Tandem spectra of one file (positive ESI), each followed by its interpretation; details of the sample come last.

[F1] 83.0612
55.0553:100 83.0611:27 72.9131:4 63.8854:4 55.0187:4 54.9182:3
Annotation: Unknown. Eluted at 19.3 min.

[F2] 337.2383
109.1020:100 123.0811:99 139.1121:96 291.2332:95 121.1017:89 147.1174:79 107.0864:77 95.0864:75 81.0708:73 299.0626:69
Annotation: No confident match or formula. Eluted at 19.1 min.

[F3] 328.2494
275.2019:100[C18H27O2+] 98.9850:39 81.0706:33[C6H9+] 95.0167:26 159.1174:24[C12H15+] 257.1911:23[C18H25O+] 95.0864:23[C7H11+] 125.0965:22[C8H13O+] 121.1019:21[C9H13+] 147.1175:20[C11H15+]
Annotation: Likely formula C18H30O4 ([M+NH4]+, ion C18H34NO4+). Estimated probability 0.99. Eluted at 19.4 min.

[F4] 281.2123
95.0863:100[C7H11+] 263.2018:79[C17H27O2+] 121.1018:67[C9H13+] 81.0708:66[C6H9+] 83.0863:60[C6H11+] 109.1017:59[C8H13+] 135.1174:55[C10H15+] 57.0710:42[C4H9+] 97.1019:41[C7H13+] 107.0863:38[C8H11+]
Annotation: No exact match. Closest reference: FA 16:1 ([M+H-H2O]+ 237.2213), shifted by +43.9898 (+CO2). Ion formula C17H29O3+. Likely change: a carboxyl group added. Treat the relationship as a lead only. Eluted at 19.4 min.

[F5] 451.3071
355.2642:100[C24H35O2+] 189.1644:29[C14H21+] 159.1173:27[C12H15+] 147.1173:19[C11H15+] 145.1019:19[C11H13+] 201.1646:18[C15H21+] 109.1020:17[C8H13+] 95.0863:16[C7H11+] 337.2531:16[C24H33O+] 161.1330:15[C12H17+]
Annotation: Likely formula C26H42O6 ([M+H]+, ion C26H43O6+). Class: Steroids and steroid derivatives. Estimated probability 0.94. Eluted at 18.9 min.

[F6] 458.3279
165.0917:100[C10H13O2+] 221.1545:88[C14H21O2+] 57.0709:76[C4H9+] 151.0761:23[C9H11O2+] 109.1015:2
Annotation: Best ion formula, uncertain: C28H44NO4+. Estimated probability 0.79. Eluted at 19.0 min.

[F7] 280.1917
57.0709:100[C4H9+] 165.0917:65[C10H13O2+] 60.0455:16[C2H6NO+] 150.0271:16 149.0240:15[C8H5O3+] 221.1545:13[C14H21O2+] 151.0765:9[C9H11O2+] 95.0862:6[C7H11+] 81.0707:6[C6H9+] 137.0966:5[C9H13O+]
Annotation: The ion is C16H26NO3+. Estimated probability 1.00. Eluted at 18.9 min.

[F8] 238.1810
57.0709:100[C4H9+] 165.0916:80[C10H13O2+] 221.1545:40[C14H21O2+] 151.0761:21[C9H11O2+] 221.0849:7 109.1019:7[C8H13+] 113.0602:6[C6H9O2+] 95.0864:5[C7H11+] 67.0551:5[C5H7+] 123.0811:4[C8H11O+]
Annotation: The ion is C14H24NO2+. Estimated probability 1.00. Eluted at 18.9 min.
Ranked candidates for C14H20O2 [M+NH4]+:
2,6-Di-tert-butyl-1,4-benzoquinone, CC(C)(C)C1=CC(=O)C=C(C(C)(C)C)C1=O (0.30)
CC(C)(C)C1=CC(=O)C(C(C)(C)C)=CC1=O (0.12)
something else (0.58)

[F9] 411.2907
149.1332:100[C11H17+] 161.1332:87[C12H17+] 175.1489:31[C13H19+] 95.0862:28[C7H11+] 107.0863:27[C8H11+] 147.1174:26[C11H15+] 163.1487:24[C12H19+] 81.0707:22[C6H9+] 121.1021:21[C9H13+] 123.0810:19
Annotation: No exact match. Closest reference: enoxolone, CC1(C(=O)O)CCC2(C)CCC3(C)C(=CC(=O)C4C5(C)CCC(O)C(C)(C)C5CCC43C)C2C1 ([M+H-H2O]+ 453.3363), shifted by -42.0470 (-C3H6). Ion formula C27H39O3+. Treat the relationship as a lead only. Eluted at 18.8 min.

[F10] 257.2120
109.1019:100[C8H13+] 123.1174:72[C9H15+] 97.1019:41[C7H13+] 95.0863:38[C7H11+] 137.1330:27[C10H17+] 83.0863:27[C6H11+] 69.0708:22[C5H9+] 81.0708:21[C6H9+] 121.1017:18[C9H13+] 193.1959:18
Annotation: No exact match. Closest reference: FA 16:1 ([M+H]+ 255.2319), shifted by +1.9793 (+O -CH2). That gives C15H28O3 ([M+H]+). The link is tentative. Eluted at 18.7 min.

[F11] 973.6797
451.3224:100[C30H43O3+] 275.1650:79[C17H23O3+] 95.0863:64[C7H11+] 149.1330:56[C11H17+] 109.1018:47[C8H13+] 189.1643:46[C14H21+] 135.1173:45[C10H15+] 469.3331:39[C30H45O4+] 175.1488:38[C13H19+] 163.1487:37[C12H19+]
Annotation: The ion is C60H93O10+. Estimated probability 0.93. Eluted at 18.8 min.

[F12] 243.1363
243.1367:100[precursor] 99.0813:68[C6H11O+] 95.0864:56[C7H11+] 71.0865:53[C5H11+] 109.1019:45[C8H13+] 123.1176:32[C9H15+] 189.1645:28 57.0709:25[C4H9+] 97.1020:25[C7H13+] 81.0708:22[C6H9+]
Annotation: The ion is C14H20NaO2+. Another ion of the same compound would help confirm this. Estimated probability 0.93. Eluted at 19.2 min.

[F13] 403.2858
367.2644:100[C25H35O2+] 211.1490:61[C16H19+] 147.1173:52[C11H15+] 95.0863:40[C7H11+] 173.1327:38[C13H17+] 159.1168:36[C12H15+] 385.2758:34[C25H37O3+] 145.1015:34[C11H13+] 107.0863:32[C8H11+] 109.1019:31[C8H13+]
Annotation: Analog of 3a,7k-chenodeoxy-cholic-acid (CC(CCC(=O)O)C1CCC2C3C(=O)CC4CC(O)CCC4(C)C3CCC12C); mass difference +12.0000, +C. Likely C25H38O4, observed as [M+H]+. The scaffold is a hypothesis. Eluted at 19.1 min.

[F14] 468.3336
355.2642:100[C24H35O2+] 95.0863:33[C7H11+] 149.1330:25[C11H17+] 451.3221:23 161.1331:21[C12H17+] 275.1653:21 159.1174:20[C12H15+] 109.1018:20[C8H13+] 111.0812:20[C7H11O+] 177.1646:19[C13H21+]
Annotation: Best ion formula, uncertain: C26H46NO6+. Estimated probability 0.77. Eluted at 18.9 min.

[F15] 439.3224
177.1644:100 189.1644:56[C14H21+] 107.0863:48[C8H11+] 121.1018:45[C9H13+] 95.0862:40[C7H11+] 175.1490:38[C13H19+] 109.1017:34[C8H13+] 203.1807:33[C15H23+] 119.0861:32[C9H11+] 173.1333:32[C13H17+]
Annotation: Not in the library, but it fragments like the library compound (CC(=CCCC(C)C1CCC2(C)C3=CCC4C(C)(C)C(=O)CCC4(C)C3CCC12C)C(=O)O) offset by -16.0313 = -CH4. Likely C29H42O3, observed as [M+H]+. Treat the relationship as a lead only. Eluted at 18.8 min.

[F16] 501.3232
175.1488:100[C13H19+] 437.3073:83[C29H41O3+] 187.1487:81[C14H19+] 173.1335:61[C13H17+] 159.1175:58[C12H15+] 203.1435:57[C14H19O+] 199.1484:53[C15H19+] 217.1593:52[C15H21O+] 119.0864:52[C9H11+] 465.3030:52[C30H41O4+]
Annotation: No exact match. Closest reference: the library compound, CC1CCC2(C(=O)O)CCC3(C)C(=CCC4C5(C)C(O)C(O)C(O)C(C)(C)C5CCC43C)C2C1(C)O ([M+H]+ 505.3524), shifted by -4.0313 (-H4). Likely C30H44O6, observed as [M+H]+. The scaffold is a hypothesis. Eluted at 18.8 min.

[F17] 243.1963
99.0812:100[C6H11O+] 71.0865:62[C5H11+] 95.0863:46[C7H11+] 109.1019:42[C8H13+] 189.1649:40[C14H21+] 123.1174:29[C9H15+] 81.0708:28[C6H9+] 97.1019:28[C7H13+] 191.1801:27 69.0710:23[C5H9+]
Annotation: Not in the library, but it fragments like FA 18:2;O offset by -54.0470 = -C4H6. So [M+H]+ of C14H26O3. The scaffold is a hypothesis. Eluted at 19.1 min.

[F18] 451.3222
189.1645:100[C14H21+] 201.1647:59[C15H21+] 109.1019:47[C8H13+] 159.1175:46[C12H15+] 95.0863:45[C7H11+] 119.0862:45[C9H11+] 173.1334:41[C13H17+] 451.3228:41[precursor] 215.1800:37[C16H23+] 161.1331:36[C12H17+]
Annotation: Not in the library, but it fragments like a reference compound (CC(=CCCC(C)C1CCC2(C)C3=CCC4C(C)(C)C(=O)CCC4(C)C3CCC12C)C(=O)O) offset by -4.0313 = -H4. So [M+H]+ of C30H42O3. Probably four fewer hydrogens (two more double bonds or rings); the site is not known. The link is tentative. Eluted at 18.8 min.

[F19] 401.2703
355.2643:100[C24H35O2+] 247.1702:14[C16H23O2+] 145.1017:13[C11H13+] 245.1544:12[C16H21O2+] 213.1647:12[C16H21+] 199.1486:11[C15H19+] 159.1171:10[C12H15+] 107.0859:10[C8H11+] 147.1173:10[C11H15+] 95.0864:10[C7H11+]
Annotation: Likely formula C25H40O6 ([M+H-2H2O]+, ion C25H37O4+). Class: Steroids and steroid derivatives. Estimated probability 0.83. Eluted at 18.7 min.
Ranked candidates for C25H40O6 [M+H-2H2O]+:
CC(CCC(=O)O)C1CCC2C3C(O)CC4CC(OC=O)CCC4(C)C3CC(O)C12C (in silico) (0.13)
something else (0.87)

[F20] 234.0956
234.0955:100[precursor] 219.0719:32[C12H13NOS+•] 186.0921:17[C12H12NO+] 188.1076:10[C12H14NO+] 158.0970:9[C11H12N+] 200.1078:6[C13H14NO+] 217.1082:5 218.0639:4[C12H12NOS+] 173.0813:3 187.0995:3
Annotation: Likely formula C13H15NOS ([M+H]+, ion C13H16NOS+). Estimated probability 0.86. Eluted at 18.7 min.

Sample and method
Source: Mus musculus
Instrument: Q-Exactive
Study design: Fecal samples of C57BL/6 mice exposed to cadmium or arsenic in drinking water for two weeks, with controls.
Sample metadata: medium: drinking water; time: 2 weeks exposure; method: nanoLC Q-Exactive positive DDA; strain: C57BL/6; material: feces
Project: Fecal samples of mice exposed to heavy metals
